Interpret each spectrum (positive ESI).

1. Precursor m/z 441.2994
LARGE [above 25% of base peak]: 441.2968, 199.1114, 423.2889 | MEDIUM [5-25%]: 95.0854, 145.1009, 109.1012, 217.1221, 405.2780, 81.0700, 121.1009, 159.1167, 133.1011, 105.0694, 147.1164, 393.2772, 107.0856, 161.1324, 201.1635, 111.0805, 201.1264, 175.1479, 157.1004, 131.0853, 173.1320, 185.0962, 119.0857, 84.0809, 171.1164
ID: No annotation. tR 4.0 min.

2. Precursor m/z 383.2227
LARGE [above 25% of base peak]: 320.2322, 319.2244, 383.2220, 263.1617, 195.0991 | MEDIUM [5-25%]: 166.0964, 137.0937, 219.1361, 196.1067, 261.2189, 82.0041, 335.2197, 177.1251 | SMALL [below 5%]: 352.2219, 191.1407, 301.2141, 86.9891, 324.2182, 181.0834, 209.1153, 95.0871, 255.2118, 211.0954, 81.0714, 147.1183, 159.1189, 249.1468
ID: No confident match or formula. tR 4.9 min.

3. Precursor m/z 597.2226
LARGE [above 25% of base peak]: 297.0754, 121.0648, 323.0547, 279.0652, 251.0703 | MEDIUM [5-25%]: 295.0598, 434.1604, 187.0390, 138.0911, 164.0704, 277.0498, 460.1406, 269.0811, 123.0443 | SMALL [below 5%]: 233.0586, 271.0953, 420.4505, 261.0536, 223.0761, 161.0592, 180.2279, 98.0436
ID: Likely formula C34H32N2O8 ([M+H]+, ion C34H33N2O8+). Confidence 1.00. tR 4.1 min.
Structure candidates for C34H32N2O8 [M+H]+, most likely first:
  O=C(C=Cc1cc(O)c2c(c1)C(C(=O)NCCc1ccc(O)cc1)C(c1ccc(O)c(O)c1)O2)NCCc1ccc(O)cc1 (0.49)
  something else (0.51)
Peaks:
  121.0648 C8H9O+
  123.0443 C7H7O2+
  138.0911 C8H12NO+
  164.0704 C9H10NO2+
  187.0390 C11H7O3+
  251.0703 C16H11O3+
  269.0811 C16H13O4+
  277.0498 C17H9O4+
  279.0652 C17H11O4+
  295.0598 C17H11O5+
  297.0754 C17H13O5+
  323.0547 C18H11O6+
  434.1604 C25H24NO6+ loss of C9H9NO2

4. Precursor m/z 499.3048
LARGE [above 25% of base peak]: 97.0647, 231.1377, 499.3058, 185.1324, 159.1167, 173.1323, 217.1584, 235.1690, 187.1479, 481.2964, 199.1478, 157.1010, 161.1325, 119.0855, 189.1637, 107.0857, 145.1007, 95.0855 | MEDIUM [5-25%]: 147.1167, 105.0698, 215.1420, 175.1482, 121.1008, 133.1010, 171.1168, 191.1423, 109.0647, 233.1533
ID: Ion formula C30H43O6+; adduct and structure open. Confidence 0.98. tR 4.1 min.
Peaks:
  95.0855 C7H11+
  97.0647 C6H9O+
  105.0698 C8H9+
  107.0857 C8H11+
  109.0647 C7H9O+
  119.0855 C9H11+
  133.1010 C10H13+
  145.1007 C11H13+
  147.1167 C11H15+
  157.1010 C12H13+
  159.1167 C12H15+
  161.1325 C12H17+
  171.1168 C13H15+
  173.1323 C13H17+
  175.1482 C13H19+
  185.1324 C14H17+
  187.1479 C14H19+
  189.1637 C14H21+
  191.1423 C13H19O+
  199.1478 C15H19+
  215.1420 C15H19O+
  217.1584 C15H21O+
  231.1377 C15H19O2+
  233.1533 C15H21O2+
  235.1690 C15H23O2+
  499.3058 precursor

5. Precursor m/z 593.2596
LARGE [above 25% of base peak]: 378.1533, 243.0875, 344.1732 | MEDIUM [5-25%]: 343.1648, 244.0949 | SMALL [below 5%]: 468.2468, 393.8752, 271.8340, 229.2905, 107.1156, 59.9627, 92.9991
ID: Unknown. tR 4.6 min.

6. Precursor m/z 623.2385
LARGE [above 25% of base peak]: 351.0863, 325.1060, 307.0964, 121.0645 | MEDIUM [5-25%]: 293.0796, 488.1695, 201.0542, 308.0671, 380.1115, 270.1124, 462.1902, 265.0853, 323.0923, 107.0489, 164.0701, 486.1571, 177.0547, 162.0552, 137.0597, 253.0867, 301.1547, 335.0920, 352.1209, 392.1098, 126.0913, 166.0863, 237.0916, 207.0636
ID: Likely formula C36H34N2O8 ([M+H]+, ion C36H35N2O8+). Class: 2-arylbenzofuran flavonoids. Confidence 0.97. tR 4.2 min.
Peaks:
  107.0489 C7H7O+
  121.0645 C8H9O+
  126.0913 C7H12NO+
  137.0597 C8H9O2+
  162.0552 C9H8NO2+
  164.0701 C9H10NO2+
  166.0863 C9H12NO2+
  177.0547 C10H9O3+
  201.0542 C12H9O3+
  237.0916 C16H13O2+
  253.0867 C16H13O3+
  265.0853 C17H13O3+
  270.1124 C16H16NO3+
  301.1547 C17H21N2O3+
  307.0964 C19H15O4+
  308.0671 C18H12O5+•
  325.1060 C19H17O5+
  335.0920 C20H15O5+
  351.0863 C20H15O6+
  462.1902 C27H28NO6+ loss of C9H7NO2
  486.1571 C31H22N2O4+•
  488.1695 C28H26NO7+ loss of C8H9NO

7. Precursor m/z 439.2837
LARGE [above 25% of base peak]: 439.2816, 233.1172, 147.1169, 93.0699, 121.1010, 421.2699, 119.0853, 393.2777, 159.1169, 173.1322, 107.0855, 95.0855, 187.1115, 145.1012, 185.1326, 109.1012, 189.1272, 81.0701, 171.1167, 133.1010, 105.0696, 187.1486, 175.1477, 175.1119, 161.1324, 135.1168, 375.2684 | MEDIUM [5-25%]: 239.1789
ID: Ion formula C28H39O4+; adduct and structure open. Confidence 0.99. tR 4.2 min.
Peaks:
  81.0701 C6H9+
  93.0699 C7H9+
  95.0855 C7H11+
  105.0696 C8H9+
  107.0855 C8H11+
  109.1012 C8H13+
  119.0853 C9H11+
  133.1010 C10H13+
  145.1012 C11H13+
  147.1169 C11H15+
  159.1169 C12H15+
  161.1324 C12H17+
  171.1167 C13H15+
  173.1322 C13H17+
  175.1119 C12H15O+
  175.1477 C13H19+
  185.1326 C14H17+
  187.1115 C13H15O+
  187.1486 C14H19+
  189.1272 C13H17O+
  233.1172 C14H17O3+
  239.1789 C18H23+
  375.2684 C27H35O+ loss of CH2O2 + H2O
  393.2777 C27H37O2+ loss of CH2O2
  439.2816 precursor

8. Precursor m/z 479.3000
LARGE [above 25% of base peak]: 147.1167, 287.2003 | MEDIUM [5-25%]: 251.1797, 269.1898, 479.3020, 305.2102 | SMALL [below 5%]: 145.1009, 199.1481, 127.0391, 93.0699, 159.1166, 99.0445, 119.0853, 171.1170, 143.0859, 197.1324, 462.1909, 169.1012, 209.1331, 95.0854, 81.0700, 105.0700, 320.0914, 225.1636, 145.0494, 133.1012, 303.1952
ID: Ion formula C27H43O7+; adduct and structure open. Confidence 1.00. tR 4.0 min.
Peaks:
  127.0391 C6H7O3+
  145.1009 C11H13+
  147.1167 C11H15+
  199.1481 C15H19+
  251.1797 C19H23+
  269.1898 C19H25O+
  287.2003 C19H27O2+ loss of C8H16O5
  305.2102 C19H29O3+ loss of C8H14O4
  479.3020 precursor

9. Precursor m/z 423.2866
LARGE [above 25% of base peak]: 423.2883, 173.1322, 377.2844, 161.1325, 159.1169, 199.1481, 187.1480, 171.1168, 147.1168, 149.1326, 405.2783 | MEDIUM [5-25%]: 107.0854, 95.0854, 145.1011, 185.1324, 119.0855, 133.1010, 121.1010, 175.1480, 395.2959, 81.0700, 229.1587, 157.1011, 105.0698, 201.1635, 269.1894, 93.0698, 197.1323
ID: Ion formula C26H40NaO3+; adduct and structure open. This ion alone may not settle the call. Confidence 0.91. tR 4.5 min.
Peaks:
  81.0700 C6H9+
  93.0698 C7H9+
  95.0854 C7H11+
  105.0698 C8H9+
  107.0854 C8H11+
  119.0855 C9H11+
  133.1010 C10H13+
  145.1011 C11H13+
  147.1168 C11H15+
  149.1326 C11H17+
  157.1011 C12H13+
  159.1169 C12H15+
  161.1325 C12H17+
  171.1168 C13H15+
  173.1322 C13H17+
  175.1480 C13H19+
  185.1324 C14H17+
  187.1480 C14H19+
  197.1323 C15H17+
  199.1481 C15H19+
  201.1635 C15H21+
  229.1587 C16H21O+ loss of C10H19NaO2
  269.1894 C19H25O+ loss of C7H15NaO2
  423.2883 precursor

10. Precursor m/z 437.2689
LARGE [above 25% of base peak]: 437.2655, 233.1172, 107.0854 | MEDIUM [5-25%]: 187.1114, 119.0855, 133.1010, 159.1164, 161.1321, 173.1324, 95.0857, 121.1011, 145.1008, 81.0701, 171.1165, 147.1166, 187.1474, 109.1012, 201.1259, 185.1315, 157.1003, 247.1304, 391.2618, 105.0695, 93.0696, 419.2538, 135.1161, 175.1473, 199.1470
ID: Unassigned. tR 4.5 min.

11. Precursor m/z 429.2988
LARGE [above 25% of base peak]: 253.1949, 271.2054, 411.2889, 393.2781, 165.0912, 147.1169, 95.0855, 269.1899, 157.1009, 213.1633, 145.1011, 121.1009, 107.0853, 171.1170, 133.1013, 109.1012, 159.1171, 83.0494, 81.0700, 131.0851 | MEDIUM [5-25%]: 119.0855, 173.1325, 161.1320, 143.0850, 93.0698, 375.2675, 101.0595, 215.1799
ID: Level 3: related to the [M+H-H2O]+ ion of diosgenin, CC1CCC2(OC1)OC1CC3C4CC=C5CC(O)CCC5(C)C4CCC3(C)C1C2C, with +O2 (+31.9898 Da). Ion formula C27H41O4+. Treat the relationship as a lead only. tR 4.3 min.
Peaks:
  81.0700 C6H9+
  93.0698 C7H9+
  95.0855 C7H11+
  107.0853 C8H11+
  109.1012 C8H13+
  119.0855 C9H11+
  131.0851 C10H11+
  133.1013 C10H13+
  143.0850 C11H11+
  145.1011 C11H13+
  147.1169 C11H15+
  157.1009 C12H13+
  159.1171 C12H15+
  161.1320 C12H17+
  165.0912 C10H13O2+
  171.1170 C13H15+
  173.1325 C13H17+
  213.1633 C16H21+
  215.1799 C16H23+
  253.1949 C19H25+ loss of C8H16O4
  271.2054 C19H27O+ loss of C8H14O3
  411.2889 C27H39O3+ loss of H2O

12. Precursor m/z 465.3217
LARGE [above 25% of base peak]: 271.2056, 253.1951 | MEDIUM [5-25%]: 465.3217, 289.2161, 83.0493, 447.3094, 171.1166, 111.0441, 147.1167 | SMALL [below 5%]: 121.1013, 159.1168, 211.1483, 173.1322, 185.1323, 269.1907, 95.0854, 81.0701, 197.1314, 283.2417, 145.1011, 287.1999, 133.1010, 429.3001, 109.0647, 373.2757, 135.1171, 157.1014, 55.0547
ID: Ion formula C27H45O6+; adduct and structure open. Confidence 0.99. tR 4.2 min.
Peaks:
  83.0493 C5H7O+
  111.0441 C6H7O2+
  147.1167 C11H15+
  159.1168 C12H15+
  171.1166 C13H15+
  173.1322 C13H17+
  211.1483 C16H19+
  253.1951 C19H25+
  271.2056 C19H27O+ loss of C8H18O5
  289.2161 C19H29O2+ loss of C8H16O4
  447.3094 C27H43O5+ loss of H2O
  465.3217 precursor

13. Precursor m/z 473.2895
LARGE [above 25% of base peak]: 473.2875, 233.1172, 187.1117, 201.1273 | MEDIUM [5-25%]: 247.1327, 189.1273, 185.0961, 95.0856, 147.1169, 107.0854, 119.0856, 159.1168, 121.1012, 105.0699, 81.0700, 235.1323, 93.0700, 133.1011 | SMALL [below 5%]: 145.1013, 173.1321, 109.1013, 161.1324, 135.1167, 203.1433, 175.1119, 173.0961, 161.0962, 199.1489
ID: Ion formula C28H41O6+; adduct and structure open. Confidence 1.00. tR 4.4 min.
Peaks:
  81.0700 C6H9+
  93.0700 C7H9+
  95.0856 C7H11+
  105.0699 C8H9+
  107.0854 C8H11+
  109.1013 C8H13+
  119.0856 C9H11+
  133.1011 C10H13+
  145.1013 C11H13+
  147.1169 C11H15+
  159.1168 C12H15+
  161.0962 C11H13O+
  161.1324 C12H17+
  173.0961 C12H13O+
  173.1321 C13H17+
  175.1119 C12H15O+
  185.0961 C13H13O+
  187.1117 C13H15O+
  189.1273 C13H17O+
  199.1489 C15H19+
  201.1273 C14H17O+
  203.1433 C14H19O+
  233.1172 C14H17O3+
  235.1323 C14H19O3+
  247.1327 C15H19O3+
  473.2875 precursor

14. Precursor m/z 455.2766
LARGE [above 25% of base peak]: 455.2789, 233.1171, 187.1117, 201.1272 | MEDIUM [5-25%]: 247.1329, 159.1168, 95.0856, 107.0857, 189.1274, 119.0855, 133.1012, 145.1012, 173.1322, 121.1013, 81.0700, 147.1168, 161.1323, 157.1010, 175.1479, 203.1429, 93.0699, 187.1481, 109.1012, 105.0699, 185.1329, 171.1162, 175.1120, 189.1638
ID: Ion formula C26H40NaO5+; adduct and structure open. This ion alone may not settle the call. Confidence 0.92. tR 4.5 min.
Peaks:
  81.0700 C6H9+
  93.0699 C7H9+
  95.0856 C7H11+
  105.0699 C8H9+
  107.0857 C8H11+
  109.1012 C8H13+
  119.0855 C9H11+
  133.1012 C10H13+
  145.1012 C11H13+
  147.1168 C11H15+
  157.1010 C12H13+
  159.1168 C12H15+
  161.1323 C12H17+
  171.1162 C13H15+
  173.1322 C13H17+
  175.1120 C12H15O+
  175.1479 C13H19+
  185.1329 C14H17+
  187.1117 C13H15O+
  187.1481 C14H19+
  189.1274 C13H17O+
  189.1638 C14H21+
  201.1272 C14H17O+
  203.1429 C14H19O+
  233.1171 C14H17O3+
  247.1329 C15H19O3+
  455.2789 precursor

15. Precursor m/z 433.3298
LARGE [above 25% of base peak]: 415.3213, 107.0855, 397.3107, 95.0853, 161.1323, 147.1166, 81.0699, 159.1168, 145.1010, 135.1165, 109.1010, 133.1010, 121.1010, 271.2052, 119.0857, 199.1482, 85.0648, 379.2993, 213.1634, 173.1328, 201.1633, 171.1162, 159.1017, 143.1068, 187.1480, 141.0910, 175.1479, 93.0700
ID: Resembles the [M+H-H2O]+ spectrum of Deoxycholic acid (CC(CCC(=O)O)C1CCC2C3CCC4CC(O)CCC4(C)C3CC(O)C12C, m/z 375.2894); the precursor differs by +C3H6O. That gives C27H45O4+. The formula is firmer than the structure. tR 4.0 min.
Peaks:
  81.0699 C6H9+
  85.0648 C5H9O+
  93.0700 C7H9+
  95.0853 C7H11+
  107.0855 C8H11+
  109.1010 C8H13+
  119.0857 C9H11+
  133.1010 C10H13+
  143.1068 C8H15O2+
  145.1010 C11H13+
  147.1166 C11H15+
  159.1168 C12H15+
  161.1323 C12H17+
  171.1162 C13H15+
  173.1328 C13H17+
  175.1479 C13H19+
  187.1480 C14H19+
  201.1633 C15H21+
  379.2993 C27H39O+ loss of 3 H2O
  397.3107 C27H41O2+ loss of 2 H2O
  415.3213 C27H43O3+ loss of H2O

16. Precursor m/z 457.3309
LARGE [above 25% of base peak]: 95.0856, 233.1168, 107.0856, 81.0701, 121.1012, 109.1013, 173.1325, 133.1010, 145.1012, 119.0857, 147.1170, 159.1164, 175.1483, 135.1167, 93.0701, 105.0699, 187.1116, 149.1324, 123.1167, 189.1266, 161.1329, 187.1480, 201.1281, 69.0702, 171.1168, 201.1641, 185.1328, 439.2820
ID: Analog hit: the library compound | CC(C(O)C=CC(C)(C)O)C1CCC2(C)C3C(=O)C=C4C(CCC(O)C4(C)C)C3(C)CCC12C | [M+H]+ | delta -16.0313 | -CH4. That gives C29H44O4 ([M+H]+). The link is tentative. tR 4.8 min.
Peaks:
  69.0702 C5H9+
  81.0701 C6H9+
  93.0701 C7H9+
  95.0856 C7H11+
  105.0699 C8H9+
  107.0856 C8H11+
  109.1013 C8H13+
  119.0857 C9H11+
  123.1167 C9H15+
  133.1010 C10H13+
  145.1012 C11H13+
  147.1170 C11H15+
  149.1324 C11H17+
  159.1164 C12H15+
  161.1329 C12H17+
  171.1168 C13H15+
  173.1325 C13H17+
  175.1483 C13H19+
  185.1328 C14H17+
  187.1116 C13H15O+
  187.1480 C14H19+
  189.1266 C13H17O+
  201.1281 C14H17O+
  201.1641 C15H21+

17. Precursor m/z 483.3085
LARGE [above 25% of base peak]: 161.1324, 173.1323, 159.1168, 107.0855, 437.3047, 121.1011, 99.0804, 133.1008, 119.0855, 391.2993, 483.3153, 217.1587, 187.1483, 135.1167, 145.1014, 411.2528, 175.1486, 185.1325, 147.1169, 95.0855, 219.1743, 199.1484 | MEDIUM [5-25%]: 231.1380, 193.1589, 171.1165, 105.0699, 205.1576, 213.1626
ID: Ion formula C30H43O5+; adduct and structure open. Confidence 0.99. tR 4.7 min.
Peaks:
  95.0855 C7H11+
  99.0804 C6H11O+
  105.0699 C8H9+
  107.0855 C8H11+
  119.0855 C9H11+
  133.1008 C10H13+
  145.1014 C11H13+
  147.1169 C11H15+
  159.1168 C12H15+
  161.1324 C12H17+
  171.1165 C13H15+
  173.1323 C13H17+
  175.1486 C13H19+
  185.1325 C14H17+
  187.1483 C14H19+
  193.1589 C13H21O+
  199.1484 C15H19+
  205.1576 C14H21O+
  217.1587 C15H21O+
  219.1743 C15H23O+
  231.1380 C15H19O2+
  391.2993 C28H39O+ loss of C2H4O4
  411.2528 C26H35O4+ loss of C4H8O
  437.3047 C29H41O3+ loss of CH2O2
  483.3153 precursor

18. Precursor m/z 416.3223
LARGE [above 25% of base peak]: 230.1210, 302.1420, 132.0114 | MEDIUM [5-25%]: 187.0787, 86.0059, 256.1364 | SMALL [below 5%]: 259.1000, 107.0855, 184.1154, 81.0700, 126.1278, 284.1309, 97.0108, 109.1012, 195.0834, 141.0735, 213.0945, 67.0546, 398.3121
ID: No confident match or formula. tR 4.5 min.

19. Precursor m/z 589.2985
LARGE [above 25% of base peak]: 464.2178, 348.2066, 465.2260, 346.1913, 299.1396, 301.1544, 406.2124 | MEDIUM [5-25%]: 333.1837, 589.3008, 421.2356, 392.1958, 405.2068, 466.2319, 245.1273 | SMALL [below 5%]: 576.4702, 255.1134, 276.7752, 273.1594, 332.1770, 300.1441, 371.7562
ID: No confident match or formula. tR 4.7 min.

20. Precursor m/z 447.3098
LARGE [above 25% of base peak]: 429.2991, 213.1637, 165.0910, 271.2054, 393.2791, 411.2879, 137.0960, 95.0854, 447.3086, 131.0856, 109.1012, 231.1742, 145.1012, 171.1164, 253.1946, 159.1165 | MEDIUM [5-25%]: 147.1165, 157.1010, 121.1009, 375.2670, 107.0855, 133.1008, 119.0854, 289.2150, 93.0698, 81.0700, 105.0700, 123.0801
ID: Level 3: related to the [M+H-H2O]+ ion of cholic acid, CC(CCC(=O)O)C1CCC2C3C(O)CC4CC(O)CCC4(C)C3CC(O)C12C, with +C3H4O (+56.0262 Da). Ion formula C27H43O5+. Treat the relationship as a lead only. tR 4.4 min.
Peaks:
  81.0700 C6H9+
  93.0698 C7H9+
  95.0854 C7H11+
  105.0700 C8H9+
  107.0855 C8H11+
  109.1012 C8H13+
  119.0854 C9H11+
  123.0801 C8H11O+
  131.0856 C10H11+
  133.1008 C10H13+
  137.0960 C9H13O+
  145.1012 C11H13+
  147.1165 C11H15+
  157.1010 C12H13+
  159.1165 C12H15+
  171.1164 C13H15+
  213.1637 C16H21+
  231.1742 C16H23O+
  271.2054 C19H27O+ loss of C8H16O4
  393.2791 C27H37O2+ loss of 3 H2O
  429.2991 C27H41O4+ loss of H2O
  447.3086 precursor

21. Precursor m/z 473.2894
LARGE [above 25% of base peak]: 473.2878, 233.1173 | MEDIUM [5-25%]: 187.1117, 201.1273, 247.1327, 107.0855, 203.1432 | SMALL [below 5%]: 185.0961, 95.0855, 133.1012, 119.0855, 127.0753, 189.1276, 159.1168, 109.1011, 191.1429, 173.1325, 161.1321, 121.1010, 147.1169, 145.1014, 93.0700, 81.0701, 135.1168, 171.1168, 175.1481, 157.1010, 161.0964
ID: Ion formula C28H41O6+; adduct and structure open. Confidence 1.00. tR 4.8 min.
Peaks:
  81.0701 C6H9+
  93.0700 C7H9+
  95.0855 C7H11+
  107.0855 C8H11+
  109.1011 C8H13+
  119.0855 C9H11+
  127.0753 C7H11O2+
  133.1012 C10H13+
  145.1014 C11H13+
  147.1169 C11H15+
  157.1010 C12H13+
  159.1168 C12H15+
  161.0964 C11H13O+
  161.1321 C12H17+
  171.1168 C13H15+
  173.1325 C13H17+
  175.1481 C13H19+
  185.0961 C13H13O+
  187.1117 C13H15O+
  189.1276 C13H17O+
  191.1429 C13H19O+
  201.1273 C14H17O+
  203.1432 C14H19O+
  233.1173 C14H17O3+
  247.1327 C15H19O3+
  473.2878 precursor

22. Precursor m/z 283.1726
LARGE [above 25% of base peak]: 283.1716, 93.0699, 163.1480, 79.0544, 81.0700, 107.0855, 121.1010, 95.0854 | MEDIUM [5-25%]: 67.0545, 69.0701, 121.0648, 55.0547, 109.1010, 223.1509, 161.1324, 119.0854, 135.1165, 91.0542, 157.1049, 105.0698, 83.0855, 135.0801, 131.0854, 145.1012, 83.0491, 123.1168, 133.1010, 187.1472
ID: Ion formula C16H27O2S+; adduct and structure open. This ion alone may not settle the call. Confidence 0.92. tR 4.9 min.
Peaks:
  55.0547 C4H7+
  67.0545 C5H7+
  69.0701 C5H9+
  79.0544 C6H7+
  81.0700 C6H9+
  83.0491 C5H7O+
  83.0855 C6H11+
  91.0542 C7H7+ loss of C9H20O2S
  93.0699 C7H9+ loss of C9H18O2S
  95.0854 C7H11+ loss of C9H16O2S
  105.0698 C8H9+ loss of C8H18O2S
  107.0855 C8H11+ loss of C8H16O2S
  109.1010 C8H13+ loss of C8H14O2S
  119.0854 C9H11+ loss of C7H16O2S
  121.0648 C8H9O+ loss of C8H18OS
  123.1168 C9H15+ loss of C7H12O2S
  131.0854 C10H11+ loss of C6H16O2S
  133.1010 C10H13+ loss of C6H14O2S
  135.0801 C9H11O+ loss of C7H16OS
  145.1012 C11H13+ loss of C5H14O2S
  157.1049 C9H17S+ loss of C7H10O2
  161.1324 C12H17+ loss of C4H10O2S
  163.1480 C12H19+ loss of C4H8O2S
  187.1472 C14H19+ loss of C2H8O2S
  223.1509 C14H23S+ loss of C2H4O2
  283.1716 precursor

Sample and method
Source given for the study: environmental samples
MS platform: Q Exactive
Sample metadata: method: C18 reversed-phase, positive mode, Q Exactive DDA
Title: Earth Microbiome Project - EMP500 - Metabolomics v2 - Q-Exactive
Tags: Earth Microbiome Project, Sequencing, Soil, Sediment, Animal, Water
